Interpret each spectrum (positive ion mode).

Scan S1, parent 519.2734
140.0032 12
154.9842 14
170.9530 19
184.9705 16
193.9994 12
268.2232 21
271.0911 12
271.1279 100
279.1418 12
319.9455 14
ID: The ion is C30H40NaO6+. Another ion of the same compound would help confirm this. (p = 0.92). Retention 174 s.

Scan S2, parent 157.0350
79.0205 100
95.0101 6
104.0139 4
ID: The ion is C4H13O2S2+. (p = 0.97). Retention 215 s.

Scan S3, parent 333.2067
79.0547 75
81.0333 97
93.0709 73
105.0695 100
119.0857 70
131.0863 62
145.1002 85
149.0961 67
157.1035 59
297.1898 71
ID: The ion is C20H29O4+. (p = 1.00). Retention 217 s.

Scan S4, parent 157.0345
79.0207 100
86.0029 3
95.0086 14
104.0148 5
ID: The ion is C4H13O2S2+. (p = 0.97). Retention 243 s.

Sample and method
Instrument: Maxis II HD Bruker q-TOF
Sample metadata: run type: standard
Project: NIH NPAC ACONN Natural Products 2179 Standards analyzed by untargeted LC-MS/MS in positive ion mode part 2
